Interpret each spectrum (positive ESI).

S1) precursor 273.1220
major, > 10 %: 65.0366, 115.0537 [C9H7+], 127.0524 [C10H7+], 128.0573, 129.0526 [C6H9O3+], 140.0467, 153.0564, 154.0637 [C11H8N+], 155.0681, 156.0684, 181.0794, 182.0799 [C9H12NO3+ loss of C6H5N], 193.0726, 195.0884, 205.0725, 206.0813 [C11H12NO3+ loss of C4H5N]. minor, ≤ 10 %: 53.0378 [C4H5+], 114.0447, 116.0582, 139.0426, 141.0564, 164.0482, 166.0648 [C12H8N+], 168.0648 [C8H10NO3+], 169.0728, 178.0590, 179.0667, 183.0905 [C12H11N2+ loss of C3H6O3].
C15H17N2O3+; most likely C15H16N2O3 as [M+H]+. No structure assigned. Confidence 0.90. Retention time: 62 s.
Structure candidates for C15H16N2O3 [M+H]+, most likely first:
- OCC(O)C(O)Cc1nccc2c1[nH]c1ccccc12 (in silico): 0.11
- 4-(9H-Pyrido[3,4-b]indol-1-yl)-1,2,4-butanetriol, OCC(O)CC(O)c1nccc2c1[nH]c1ccccc12: 0.03
- something else: 0.86

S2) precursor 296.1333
major, > 10 %: 65.0119 [C3HN2+], 65.0411, 66.0188, 67.0275 [C3H3N2+], 69.0449 [C3H5N2+], 71.0109, 71.0579, 80.0372, 82.0463, 92.0210, 93.0305, 94.0373, 105.0289 [C2H5N2O3+], 107.0328 [C3H7O4+], 108.0496, 119.0353 [C5H3N4+], 120.0421, 121.0497, 122.0560, 137.0898, 149.0688, 162.0727, 164.0897. minor, ≤ 10 %: 55.0420, 56.0199, 81.0421, 148.0715 [C4H10N3O3+], 165.0957.
C12H17N5O4, seen as [M+H]+; assigned to N6,N6-Dimethyladenosine, CN(C)c1ncnc2c1ncn2C1OC(CO)C(O)C1O. Confidence 0.99. Retention time: 46 s.
Structure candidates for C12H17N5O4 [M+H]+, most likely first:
- N6,N6-Dimethyladenosine, CN(C)c1ncnc2c1ncn2C1OC(CO)C(O)C1O: 0.99
- something else: 0.01

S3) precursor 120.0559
major, > 10 %: 50.0143, 51.0222 [C4H3+ loss of C2H3N3], 52.0166 [C3H2N+ loss of C3H4N2], 53.0185, 54.0305, 55.9325, 65.0237, 65.0360, 75.0083. minor, ≤ 10 %: 53.0382 [C4H5+ loss of C2HN3], 55.0193, 56.9337, 61.0078, 62.0125, 67.0416, 74.0170, 78.0326 [C5H4N+ loss of CH2N2], 79.0424, 92.9009.
Composition C6H6N3+; not identified further. Confidence 1.00. Retention time: 23 s.

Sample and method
Organism: Antarctic bacteria
Mass spectrometer: Agilent QTOF
Study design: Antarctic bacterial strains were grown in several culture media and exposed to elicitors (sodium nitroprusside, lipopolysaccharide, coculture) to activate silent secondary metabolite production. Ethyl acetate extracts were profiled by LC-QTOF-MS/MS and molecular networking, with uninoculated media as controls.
Sample metadata: medium: YES
Project: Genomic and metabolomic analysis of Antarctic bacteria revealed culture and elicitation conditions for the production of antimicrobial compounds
